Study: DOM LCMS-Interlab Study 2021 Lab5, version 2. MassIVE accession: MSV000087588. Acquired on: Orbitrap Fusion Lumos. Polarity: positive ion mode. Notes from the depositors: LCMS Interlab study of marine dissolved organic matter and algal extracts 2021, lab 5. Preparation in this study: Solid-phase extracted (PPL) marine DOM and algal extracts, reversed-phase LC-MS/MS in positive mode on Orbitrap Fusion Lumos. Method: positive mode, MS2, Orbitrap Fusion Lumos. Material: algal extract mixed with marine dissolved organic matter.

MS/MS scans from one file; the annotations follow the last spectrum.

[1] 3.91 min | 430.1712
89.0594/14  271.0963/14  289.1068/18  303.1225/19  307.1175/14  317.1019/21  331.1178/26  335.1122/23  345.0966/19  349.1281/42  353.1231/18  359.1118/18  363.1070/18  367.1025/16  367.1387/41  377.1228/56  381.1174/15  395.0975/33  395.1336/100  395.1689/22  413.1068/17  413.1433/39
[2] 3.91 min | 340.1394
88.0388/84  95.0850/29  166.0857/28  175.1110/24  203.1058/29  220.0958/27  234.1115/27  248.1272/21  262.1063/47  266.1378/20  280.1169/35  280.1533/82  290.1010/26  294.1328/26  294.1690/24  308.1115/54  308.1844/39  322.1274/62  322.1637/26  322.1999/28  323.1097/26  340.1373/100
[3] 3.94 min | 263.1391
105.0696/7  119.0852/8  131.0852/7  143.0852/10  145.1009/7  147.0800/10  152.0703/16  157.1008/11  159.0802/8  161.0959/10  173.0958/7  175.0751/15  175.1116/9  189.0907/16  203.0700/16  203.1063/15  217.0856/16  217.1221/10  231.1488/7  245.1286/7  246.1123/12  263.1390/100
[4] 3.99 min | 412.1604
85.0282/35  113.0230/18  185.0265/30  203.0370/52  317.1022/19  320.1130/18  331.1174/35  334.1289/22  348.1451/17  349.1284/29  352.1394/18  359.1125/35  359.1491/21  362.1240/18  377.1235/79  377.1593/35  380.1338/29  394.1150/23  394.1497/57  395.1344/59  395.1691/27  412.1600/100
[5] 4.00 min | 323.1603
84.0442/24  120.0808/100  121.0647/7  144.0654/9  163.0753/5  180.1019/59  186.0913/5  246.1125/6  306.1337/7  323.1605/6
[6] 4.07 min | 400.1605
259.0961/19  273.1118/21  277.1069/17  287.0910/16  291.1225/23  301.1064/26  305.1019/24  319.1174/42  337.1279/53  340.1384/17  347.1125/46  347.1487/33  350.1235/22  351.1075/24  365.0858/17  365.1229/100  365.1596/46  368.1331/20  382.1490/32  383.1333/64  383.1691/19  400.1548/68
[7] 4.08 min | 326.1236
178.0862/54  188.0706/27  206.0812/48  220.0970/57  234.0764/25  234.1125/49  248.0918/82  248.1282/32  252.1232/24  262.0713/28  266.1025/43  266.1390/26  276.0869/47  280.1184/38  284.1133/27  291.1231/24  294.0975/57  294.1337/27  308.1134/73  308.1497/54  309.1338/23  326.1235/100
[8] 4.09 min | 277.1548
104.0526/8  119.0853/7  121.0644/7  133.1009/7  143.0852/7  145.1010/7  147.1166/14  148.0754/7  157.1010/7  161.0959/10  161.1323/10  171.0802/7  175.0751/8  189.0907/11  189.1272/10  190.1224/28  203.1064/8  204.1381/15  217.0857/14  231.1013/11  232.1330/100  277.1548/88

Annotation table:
1 (430.1712): Ion C19H28NO10+, likely [M+NH4]+ of C19H24O10; structure open.
Annotated peaks: 89.0594 = C4H9O2+; 271.0963 = C16H15O4+; 289.1068 = C16H17O5+; 303.1225 = C17H19O5+; 307.1175 = C16H19O6+; 317.1019 = C17H17O6+; 331.1178 = C18H19O6+ loss of CH9NO4; 335.1122 = C17H19O7+ loss of C2H9NO3; 345.0966 = C18H17O7+ loss of CH11NO3; 349.1281 = C18H21O7+ loss of CH7NO3; 353.1231 = C17H21O8+ loss of C2H7NO2; 359.1118 = C19H19O7+ loss of H9NO3; 363.1070 = C18H19O8+ loss of CH9NO2; 367.1025 = C17H19O9+ loss of C2H9NO; 367.1387 = C18H23O8+ loss of CH5NO2; 377.1228 = C19H21O8+ loss of 2 H2O + NH3; 381.1174 = C18H21O9+ loss of CH7NO; 395.1336 = C19H23O9+ loss of H2O + NH3; 413.1433 = C19H25O10+ loss of NH3
2 (340.1394): Ion formula C16H22NO7+; adduct and structure open. Confidence 0.99.
Annotated peaks: 88.0388 = C3H6NO2+; 95.0850 = C7H11+; 166.0857 = C9H12NO2+; 175.1110 = C12H15O+; 203.1058 = C13H15O2+; 220.0958 = C12H14NO3+; 234.1115 = C13H16NO3+; 248.1272 = C14H18NO3+ loss of C2H4O4; 262.1063 = C14H16NO4+ loss of C2H6O3; 266.1378 = C14H20NO4+ loss of C2H2O3; 280.1169 = C14H18NO5+ loss of C2H4O2; 290.1010 = C15H16NO5+ loss of CH6O2; 294.1328 = C15H20NO5+ loss of CH2O2; 308.1115 = C15H18NO6+ loss of CH4O; 322.1274 = C16H20NO6+ loss of H2O; 340.1373 = precursor
3 (263.1391): Tentative composition C14H19N2O3+.
Annotated peaks: 105.0696 = C8H9+; 119.0852 = C9H11+; 131.0852 = C10H11+; 143.0852 = C11H11+; 145.1009 = C11H13+; 147.0800 = C10H11O+; 152.0703 = C8H10NO2+; 157.1008 = C12H13+; 159.0802 = C11H11O+; 161.0959 = C11H13O+; 173.0958 = C12H13O+ loss of C2H6N2O2; 175.0751 = C11H11O2+ loss of C3H8N2O; 175.1116 = C12H15O+ loss of C2H4N2O2; 189.0907 = C12H13O2+ loss of C2H6N2O; 203.0700 = C12H11O3+ loss of C2H8N2; 203.1063 = C13H15O2+ loss of CH4N2O; 217.0856 = C13H13O3+ loss of CH6N2; 245.1286 = C14H17N2O2+ loss of H2O; 246.1123 = C14H16NO3+ loss of NH3; 263.1390 = precursor
4 (412.1604): Ion formula C19H26NO9+; adduct and structure open.
Annotated peaks: 85.0282 = C4H5O2+; 113.0230 = C5H5O3+; 317.1022 = C17H17O6+ loss of C2H9NO3; 320.1130 = C16H18NO6+ loss of C3H8O3; 331.1174 = C18H19O6+ loss of CH7NO3; 334.1289 = C17H20NO6+ loss of C2H6O3; 349.1284 = C18H21O7+ loss of CH5NO2; 352.1394 = C17H22NO7+ loss of C2H4O2; 359.1125 = C19H19O7+ loss of 2 H2O + NH3; 377.1235 = C19H21O8+ loss of H2O + NH3; 380.1338 = C18H22NO8+ loss of CH4O; 394.1497 = C19H24NO8+ loss of H2O; 412.1600 = precursor
5 (323.1603): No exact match. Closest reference: 3-amino-4-((1-methoxy-1-oxo-3-phenylpropan-2-yl)amino)-2-oxobutanoic acid pentanoyl chloride, CCCCC(=O)NC(CNC(Cc1ccccc1)C(=O)OC)C(=O)C(=O)O ([M+H]+ 379.1864), shifted by -56.0262 (-C3H4O). So [M+H]+ of C16H22N2O5. The scaffold is a hypothesis.
Annotated peaks: 120.0808 = C8H10N+; 121.0647 = C8H9O+; 144.0654 = C6H10NO3+; 163.0753 = C10H11O2+; 180.1019 = C10H14NO2+; 323.1605 = precursor
6 (400.1605): No annotation.
7 (326.1236): Ion formula C15H20NO7+; adduct and structure open.
Annotated peaks: 178.0862 = C10H12NO2+; 188.0706 = C11H10NO2+; 206.0812 = C11H12NO3+; 220.0970 = C12H14NO3+; 234.0764 = C12H12NO4+ loss of C3H8O3; 234.1125 = C13H16NO3+ loss of C2H4O4; 248.0918 = C13H14NO4+ loss of C2H6O3; 248.1282 = C14H18NO3+ loss of CH2O4; 252.1232 = C13H18NO4+ loss of C2H2O3; 262.0713 = C13H12NO5+ loss of C2H8O2; 266.1025 = C13H16NO5+ loss of C2H4O2; 276.0869 = C14H14NO5+ loss of CH6O2; 280.1184 = C14H18NO5+ loss of CH2O2; 284.1133 = C13H18NO6+ loss of C2H2O; 294.0975 = C14H16NO6+ loss of CH4O; 326.1235 = precursor
8 (277.1548): Ion formula C15H21N2O3+; adduct and structure open. Confidence 0.98.
Annotated peaks: 119.0853 = C9H11+; 121.0644 = C8H9O+; 133.1009 = C10H13+; 143.0852 = C11H11+; 145.1010 = C11H13+; 147.1166 = C11H15+; 148.0754 = C9H10NO+; 157.1010 = C12H13+; 161.0959 = C11H13O+; 161.1323 = C12H17+; 171.0802 = C12H11O+; 175.0751 = C11H11O2+; 189.0907 = C12H13O2+ loss of C3H8N2O; 189.1272 = C13H17O+ loss of C2H4N2O2; 190.1224 = C12H16NO+ loss of C3H5NO2; 203.1064 = C13H15O2+ loss of C2H6N2O; 204.1381 = C13H18NO+ loss of C2H3NO2; 217.0857 = C13H13O3+ loss of C2H8N2; 231.1013 = C14H15O3+ loss of CH6N2; 232.1330 = C14H18NO2+ loss of CH3NO; 277.1548 = precursor
